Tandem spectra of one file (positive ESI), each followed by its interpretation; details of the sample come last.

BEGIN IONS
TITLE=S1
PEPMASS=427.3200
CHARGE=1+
69.071 92 C5H9+
83.086 40 C6H11+
111.081 29 C7H11O+
167.055 33
267.174 27 C19H23O+
285.185 27 C19H25O2+
365.284 27 C26H37O+ (C2H6O2 lost)
391.299 51 C28H39O+ (2 H2O lost)
409.310 100 C28H41O2+ (H2O lost)
427.322 52 C28H43O3+ precursor
END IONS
Ion formula C28H43O3+; adduct and structure open. (p = 1.00). RT = 3367 s

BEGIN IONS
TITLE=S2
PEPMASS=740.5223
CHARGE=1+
67.055 5 C5H7+
81.070 9 C6H9+
95.086 8 C7H11+
109.101 6 C8H13+
123.117 6 C9H15+
263.237 11 C18H31O+
306.279 4 C20H36NO+
337.273 4 C21H37O3+
599.503 100
600.506 12
END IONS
phosphatidylethanolamine; PE 36:4; C41H74NO8P; [M+H]+. Sum composition; the individual chains are not resolved. RT = 3306 s

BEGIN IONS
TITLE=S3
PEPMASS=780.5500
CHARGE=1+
86.097 31 C5H12N+
146.982 100 C2H5NaO4P+
184.073 29
465.238 4
575.503 28
597.485 92
598.488 10
721.478 25 C39H71NaO8P+ (C3H9N lost)
722.481 3
780.551 10 C42H80NNaO8P+ precursor
END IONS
C42H80NNaO8P+; most likely C42H80NO8P as [M+Na]+. No structure assigned. (p = 0.98). RT = 3355 s

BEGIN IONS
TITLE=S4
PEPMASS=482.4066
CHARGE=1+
57.071 10 C4H9+
59.061 5
71.086 17 C5H11+
85.102 14 C6H13+
89.060 100
133.086 70
177.112 23
271.263 5
283.175 23 C12H27O7+
465.378 5 C25H53O7+ (NH3 lost)
END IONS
C25H56NO7+; most likely C25H52O7 as [M+NH4]+. No structure assigned. Likely class: Organooxygen compounds. (p = 0.97). RT = 3299 s.
Possible structures for C25H52O7 [M+NH4]+ (probability): 0.30 CCCCCCCCCCCCCOCCOCCOCCOCCOCCOCCO; 0.09 CC(C)CCCCCCCCCCOCCOCCOCCOCCOCCOCCO; 0.61 not listed

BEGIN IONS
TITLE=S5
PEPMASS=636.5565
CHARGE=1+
59.050 10 C3H7O+
95.086 10 C7H11+
282.279 8 C18H36NO+
310.311 8 C20H40NO+
327.337 10
337.274 92 C21H37O3+
338.277 8
339.289 100 C21H39O3+
355.368 11
601.521 36 C39H69O4+ (H2O + NH3 lost)
END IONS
DG 18:1_18:2, C39H70O5, [M+NH4]+; diacylglycerol by its class-specific fragments. RT = 3336 s

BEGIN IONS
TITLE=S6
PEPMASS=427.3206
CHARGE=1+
69.071 100 C5H9+
83.086 43 C6H11+
125.133 28 C9H17+
267.174 23 C19H23O+
285.185 35 C19H25O2+
369.125 18
381.315 18 C27H41O+ (CH2O2 lost)
391.299 30 C28H39O+ (2 H2O lost)
409.310 85 C28H41O2+ (H2O lost)
427.321 62 C28H43O3+ precursor
END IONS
Ion formula C28H43O3+; adduct and structure open. (p = 1.00). RT = 3351 s

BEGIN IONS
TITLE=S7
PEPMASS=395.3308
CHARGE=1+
57.071 19 C4H9+
69.071 100 C5H9+
83.086 39 C6H11+
89.060 71
125.133 27 C9H17+
133.086 42
195.123 49
251.179 22 C19H23+
377.322 33 C28H41+ (H2O lost)
395.331 38 C28H43O+ precursor
END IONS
Ion formula C28H43O+; adduct and structure open. Likely class: Steroids and steroid derivatives. (p = 1.00). RT = 3336 s

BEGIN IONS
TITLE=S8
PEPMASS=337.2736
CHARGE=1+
69.071 14 C5H9+
71.086 14 C5H11+
81.070 24 C6H9+
83.086 17 C6H11+
89.060 59
95.086 23 C7H11+
109.101 19 C8H13+
133.086 22
151.096 52
337.273 100 C21H37O3+ precursor
END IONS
Ion formula C21H37O3+; adduct and structure open. (p = 0.99). RT = 3320 s

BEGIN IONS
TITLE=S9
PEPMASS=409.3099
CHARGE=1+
57.071 21 C4H9+
69.071 28 C5H9+
75.045 16 C3H7O2+
83.086 14 C6H11+
111.081 18 C7H11O+
115.112 20 C7H15O+
267.174 11 C19H23O+
285.185 13 C19H25O2+
391.299 46 C28H39O+ (H2O lost)
409.311 100 C28H41O2+ precursor
END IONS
Ion formula C28H41O2+; adduct and structure open. (p = 0.99). RT = 3351 s

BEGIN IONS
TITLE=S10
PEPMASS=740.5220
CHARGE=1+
67.055 5 C5H7+
81.070 10 C6H9+
95.086 8 C7H11+
109.101 6 C8H13+
123.117 5 C9H15+
263.237 11 C18H31O+
306.279 4 C20H36NO+
337.273 5
599.503 100
600.506 14
END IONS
[M+H]+ of PE 36:4, C41H74NO8P (rule-based lipid annotation). RT = 3323 s

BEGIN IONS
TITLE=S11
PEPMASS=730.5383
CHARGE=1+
58.066 5 C3H8N+
59.050 4
81.071 6 C6H9+
95.086 6 C7H11+
109.102 4
184.073 100 C5H15NO4P+
263.237 5 C18H31O+
575.503 55 C37H67O4+
576.507 8
589.520 21 C38H69O4+
END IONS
Ion formula C40H77NO8P+; adduct and structure open. (p = 0.93). RT = 3296 s

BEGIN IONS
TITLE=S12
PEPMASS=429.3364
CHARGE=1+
69.071 44 C5H9+
83.086 24 C6H11+
125.133 17 C9H17+
135.081 22 C9H11O+
269.190 22 C19H25O+
287.201 16 C19H27O2+
375.305 22 C28H39+ (3 H2O lost)
393.315 100 C28H41O+ (2 H2O lost)
411.326 46 C28H43O2+ (H2O lost)
429.337 31 C28H45O3+ precursor
END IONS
Ion formula C28H45O3+; adduct and structure open. (p = 1.00). RT = 3367 s

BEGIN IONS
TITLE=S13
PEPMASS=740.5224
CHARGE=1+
67.055 5 C5H7+
81.070 10 C6H9+
95.086 8 C7H11+
109.101 5 C8H13+
123.117 5 C9H15+
263.237 11 C18H31O+
306.279 5 C20H36NO+
337.273 4 C21H37O3+
599.503 100 C39H67O4+
600.507 13
END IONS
Lipid: PE 36:4 (C41H74NO8P, [M+H]+). RT = 3290 s

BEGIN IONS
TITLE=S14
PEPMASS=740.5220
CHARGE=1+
67.055 5 C5H7+
81.071 9 C6H9+
95.086 9 C7H11+
109.101 5 C8H13+
121.101 4
123.117 6 C9H15+
263.237 12 C18H31O+
337.273 5 C21H37O3+
599.503 100 C39H67O4+
600.507 13
END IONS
phosphatidylethanolamine; PE 36:4; C41H74NO8P; [M+H]+. RT = 3372 s

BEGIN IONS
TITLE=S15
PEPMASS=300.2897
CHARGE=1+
62.061 7 C2H8NO+
83.086 6 C6H11+
90.055 8 C3H8NO2+
95.086 7 C7H11+
97.102 6 C7H13+
109.101 6 C8H13+
272.295 83 C17H38NO+ (CO lost)
282.279 35 C18H36NO+ (H2O lost)
283.263 8 C18H35O2+ (NH3 lost)
300.289 100 C18H38NO2+ precursor
END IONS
C18H38NO2+; most likely C18H37NO2 as [M+H]+. No structure assigned. (p = 0.75). RT = 3294 s

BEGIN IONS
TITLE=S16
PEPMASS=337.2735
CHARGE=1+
71.086 15 C5H11+
81.070 26 C6H9+
83.086 19 C6H11+
89.060 67
95.086 31 C7H11+
97.102 14 C7H13+
109.101 23 C8H13+
133.086 28
151.096 54
337.273 100 C21H37O3+ precursor
END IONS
Ion formula C21H37O3+; adduct and structure open. (p = 0.99). RT = 3360 s

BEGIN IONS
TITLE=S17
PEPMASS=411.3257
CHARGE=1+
147.117 45 C11H15+
149.132 100 C11H17+
163.148 61 C12H19+
165.127 32 C11H17O+
173.133 32 C13H17+
191.143 57 C13H19O+
219.174 36 C15H23O+
227.179 26 C17H23+
393.315 41 C28H41O+ (H2O lost)
411.326 40 C28H43O2+ precursor
END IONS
Ion formula C28H43O2+; adduct and structure open. (p = 1.00). RT = 3290 s

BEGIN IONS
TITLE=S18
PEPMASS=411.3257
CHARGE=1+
69.071 71 C5H9+
83.086 30 C6H11+
125.133 17 C9H17+
251.179 24 C19H23+
269.190 30 C19H25O+
327.078 26
369.125 37
375.305 27 C28H39+ (2 H2O lost)
393.315 100 C28H41O+ (H2O lost)
411.326 76 C28H43O2+ precursor
END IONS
Ion formula C28H43O2+; adduct and structure open. (p = 0.99). RT = 3368 s

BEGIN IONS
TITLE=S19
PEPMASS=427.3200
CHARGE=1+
57.071 19 C4H9+
69.071 100 C5H9+
83.086 41 C6H11+
125.133 27 C9H17+
167.055 21
267.174 28 C19H23O+
285.185 29 C19H25O2+
391.299 32 C28H39O+ (2 H2O lost)
409.311 57 C28H41O2+ (H2O lost)
427.324 44 C28H43O3+ precursor
END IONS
Ion formula C28H43O3+; adduct and structure open. Likely class: Steroids and steroid derivatives. (p = 1.00). RT = 3318 s

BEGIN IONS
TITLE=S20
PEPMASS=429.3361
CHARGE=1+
69.034 48 C4H5O+
95.086 21 C7H11+
111.044 20 C6H7O2+
129.055 88 C6H9O3+
131.086 19 C10H11+
147.117 25 C11H15+
149.132 24 C11H17+
165.127 100 C11H17O+
191.143 27 C13H19O+
393.315 19 C28H41O+ (2 H2O lost)
END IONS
Ion formula probably C28H45O3+. (p = 0.84). RT = 3298 s

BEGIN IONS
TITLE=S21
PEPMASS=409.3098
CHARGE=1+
57.071 21 C4H9+
69.071 41 C5H9+
83.086 19 C6H11+
115.112 17 C7H15O+
267.174 40 C19H23O+
324.131 15
363.268 30 C26H35O+ (C2H6O lost)
363.303 15
391.299 86 C28H39O+ (H2O lost)
409.311 100 C28H41O2+ precursor
END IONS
Ion formula C28H41O2+; adduct and structure open. (p = 1.00). RT = 3323 s

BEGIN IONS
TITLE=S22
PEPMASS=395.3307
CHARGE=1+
57.071 15 C4H9+
69.071 100 C5H9+
83.086 40 C6H11+
125.133 26 C9H17+
251.179 21 C19H23+
253.195 16 C19H25+
269.190 14 C19H25O+
293.226 15 C22H29+
377.321 26 C28H41+ (H2O lost)
395.331 36 C28H43O+ precursor
END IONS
Ion formula C28H43O+; adduct and structure open. Likely class: Steroids and steroid derivatives. (p = 1.00). RT = 3369 s

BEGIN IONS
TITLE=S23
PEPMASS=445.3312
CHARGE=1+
69.071 100 C5H9+
83.086 44 C6H11+
125.133 50 C9H17+
133.101 17 C10H13+
193.122 20 C12H17O2+
257.190 16 C18H25O+
285.185 29 C19H25O2+
359.028 18
409.310 32 C28H41O2+ (2 H2O lost)
427.320 32 C28H43O3+ (H2O lost)
END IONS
Ion formula C28H45O4+; adduct and structure open. (p = 1.00). RT = 3381 s

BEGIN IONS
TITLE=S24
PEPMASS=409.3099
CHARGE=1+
57.071 31 C4H9+
69.071 47 C5H9+
75.045 35 C3H7O2+
83.086 26 C6H11+
115.112 42 C7H15O+
267.174 28
324.131 25
363.268 28 C26H35O+ (C2H6O lost)
391.299 85 C28H39O+ (H2O lost)
409.311 100 C28H41O2+ precursor
END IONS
Ion formula C28H41O2+; adduct and structure open. (p = 0.99). RT = 3307 s

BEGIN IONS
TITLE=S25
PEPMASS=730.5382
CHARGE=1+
58.066 3
81.070 3
95.086 4
109.102 3
184.073 100 C5H15NO4P+
263.237 2
561.488 2
575.503 31 C37H67O4+
576.506 5
589.520 10 C38H69O4+
END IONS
Ion formula C40H77NO8P+; adduct and structure open. (p = 0.93). RT = 3329 s

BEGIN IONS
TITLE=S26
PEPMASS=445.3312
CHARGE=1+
69.071 100 C5H9+
83.086 44 C6H11+
125.133 49 C9H17+
133.101 18 C10H13+
193.122 22 C12H17O2+
257.190 19 C18H25O+
285.185 33 C19H25O2+
385.310 15 C26H41O2+ (C2H4O2 lost)
409.310 32 C28H41O2+ (2 H2O lost)
427.321 29 C28H43O3+ (H2O lost)
END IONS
Ion formula C28H45O4+; adduct and structure open. (p = 1.00). RT = 3348 s

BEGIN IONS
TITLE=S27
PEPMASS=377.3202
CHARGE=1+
69.071 12 C5H9+
83.086 6 C6H11+
100.113 3
125.133 3 C9H17+
157.101 10 C12H13+
159.117 14 C12H15+
171.117 6 C13H15+
251.179 5 C19H23+
253.195 6 C19H25+
377.320 100 C28H41+ precursor
END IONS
Ion formula C28H41+; adduct and structure open. (p = 0.99). RT = 3375 s.
Possible structures for C28H44O2 [M+H-2H2O]+ (probability): 0.06 CC1=C(C=CC2=CCCC3(C)C2CCC3C(C)C=CC(C)C(C)C)CC(O)CC1O; 0.05 CC(C)C(C)C=CC(C)C1CCC2C3=C(CCC21C)C1(C)CCC(O)CC1(O)C=C3 (in silico); 0.89 not listed

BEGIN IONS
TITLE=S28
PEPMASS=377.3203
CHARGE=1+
69.071 8 C5H9+
83.086 3 C6H11+
89.060 2
157.101 10 C12H13+
159.117 14 C12H15+
171.117 6 C13H15+
197.132 2 C15H17+
251.179 3 C19H23+
253.195 5 C19H25+
377.320 100 C28H41+ precursor
END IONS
Ion formula C28H41+; adduct and structure open. (p = 0.99). RT = 3342 s.
Possible structures for C28H44O2 [M+H-2H2O]+ (probability): 0.06 CC1=C(C=CC2=CCCC3(C)C2CCC3C(C)C=CC(C)C(C)C)CC(O)CC1O; 0.05 CC(C)C(C)C=CC(C)C1CCC2C3=C(CCC21C)C1(C)CCC(O)CC1(O)C=C3 (in silico); 0.89 not listed

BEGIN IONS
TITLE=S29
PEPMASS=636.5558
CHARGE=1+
81.070 7 C6H9+
95.086 8 C7H11+
109.101 7 C8H13+
263.237 7 C18H31O+
327.337 7
337.273 86 C21H37O3+
338.277 6
339.289 100 C21H39O3+
355.368 7
601.521 35 C39H69O4+ (H2O + NH3 lost)
END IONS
DG 18:1_18:2, C39H70O5, [M+NH4]+; diacylglycerol by its class-specific fragments. RT = 3303 s

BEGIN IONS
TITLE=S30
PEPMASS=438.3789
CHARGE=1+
57.071 9 C4H9+
71.086 18 C5H11+
85.102 18 C6H13+
89.060 100
111.081 9 C7H11O+
133.086 83
151.096 7 C6H15O4+
177.112 18
239.149 44 C10H23O6+
421.352 16
END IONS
C23H52NO6+; most likely C23H48O6 as [M+NH4]+. No structure assigned. (p = 0.97). RT = 3311 s.
Possible structures for C23H48O6 [M+NH4]+ (probability): 0.30 2-[2-[2-[2-(2-tridecoxyethoxy)ethoxy]ethoxy]ethoxy]ethanol, CCCCCCCCCCCCCOCCOCCOCCOCCOCCO; 0.70 not listed

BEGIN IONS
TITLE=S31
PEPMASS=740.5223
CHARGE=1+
67.055 6 C5H7+
81.070 10 C6H9+
95.086 8 C7H11+
109.102 5 C8H13+
123.117 6 C9H15+
263.237 10 C18H31O+
306.279 4 C20H36NO+
337.273 4 C21H37O3+
599.503 100 C39H67O4+
600.507 13
END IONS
Lipid: PE 36:4 (C41H74NO8P, [M+H]+). RT = 3356 s

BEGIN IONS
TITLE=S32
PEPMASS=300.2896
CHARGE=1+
62.061 4 C2H8NO+
81.070 5 C6H9+
83.086 5 C6H11+
95.086 6 C7H11+
97.102 5 C7H13+
109.101 6 C8H13+
272.295 73 C17H38NO+ (CO lost)
282.279 31 C18H36NO+ (H2O lost)
283.263 6 C18H35O2+ (NH3 lost)
300.289 100 C18H38NO2+ precursor
END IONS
C18H38NO2+; most likely C18H37NO2 as [M+H]+. No structure assigned. (p = 0.75). RT = 3310 s

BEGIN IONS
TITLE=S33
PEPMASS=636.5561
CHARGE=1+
59.050 8 C3H7O+
81.070 8 C6H9+
95.086 9 C7H11+
282.279 8 C18H36NO+
310.310 8 C20H40NO+
327.337 10
337.273 90 C21H37O3+
339.289 100 C21H39O3+
355.368 11
601.521 31 C39H69O4+ (H2O + NH3 lost)
END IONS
Level 3: DG 18:1_18:2 | C39H70O5 | [M+NH4]+. RT = 3319 s

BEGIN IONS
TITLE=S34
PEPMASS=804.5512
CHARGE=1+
86.097 35 C5H12N+
89.060 9
133.086 8
146.982 95 C2H5NaO4P+
184.073 31
599.503 18
621.485 100
622.487 12
745.477 19 C41H71NaO8P+ (C3H9N lost)
804.554 9 C44H80NNaO8P+ precursor
END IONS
C44H80NNaO8P+; most likely C44H80NO8P as [M+Na]+. No structure assigned. Likely class: Glycerophospholipids. (p = 0.92). RT = 3340 s

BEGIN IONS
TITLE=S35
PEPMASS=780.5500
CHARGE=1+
86.097 33 C5H12N+
146.982 100 C2H5NaO4P+
184.073 28
465.238 5 C23H39NaO6P+
575.503 27
597.485 90
598.489 13
721.478 21 C39H71NaO8P+ (C3H9N lost)
722.480 5
780.551 10 C42H80NNaO8P+ precursor
END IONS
C42H80NNaO8P+; most likely C42H80NO8P as [M+Na]+. No structure assigned. Likely class: Glycerophospholipids. (p = 0.98). RT = 3338 s

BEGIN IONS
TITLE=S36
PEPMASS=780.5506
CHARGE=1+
86.097 33 C5H12N+
146.982 100 C2H5NaO4P+
184.073 31
305.247 4
465.238 4
575.503 26
597.485 93
598.488 11
721.477 24 C39H71NaO8P+ (C3H9N lost)
780.551 11 C42H80NNaO8P+ precursor
END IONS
C42H80NNaO8P+; most likely C42H80NO8P as [M+Na]+. No structure assigned. (p = 0.98). RT = 3305 s

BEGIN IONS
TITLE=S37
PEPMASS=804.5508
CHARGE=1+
86.097 33 C5H12N+
89.060 11
133.086 9
146.982 100 C2H5NaO4P+
184.073 11
599.503 21
621.485 95
622.488 14
745.478 19 C41H71NaO8P+ (C3H9N lost)
804.552 8 C44H80NNaO8P+ precursor
END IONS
C44H80NNaO8P+; most likely C44H80NO8P as [M+Na]+. No structure assigned. (p = 0.92). RT = 3356 s

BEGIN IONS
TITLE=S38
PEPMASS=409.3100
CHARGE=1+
69.071 39 C5H9+
83.086 15 C6H11+
95.086 11 C7H11+
111.081 52 C7H11O+
267.174 17 C19H23O+
285.185 14 C19H25O2+
322.116 18
390.178 32
391.300 38 C28H39O+ (H2O lost)
409.311 100 C28H41O2+ precursor
END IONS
Ion formula C28H41O2+; adduct and structure open. (p = 1.00). RT = 3376 s

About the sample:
Organism: Aspergillus nidulans
Instrument: Q Exactive
Preparation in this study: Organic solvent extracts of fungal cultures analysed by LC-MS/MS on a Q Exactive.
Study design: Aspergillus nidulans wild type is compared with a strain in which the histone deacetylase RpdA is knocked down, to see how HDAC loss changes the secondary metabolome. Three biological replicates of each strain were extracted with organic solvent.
Sample: extract: organic solvent extract; strain: FGSC A4; genotype: wild type
Title: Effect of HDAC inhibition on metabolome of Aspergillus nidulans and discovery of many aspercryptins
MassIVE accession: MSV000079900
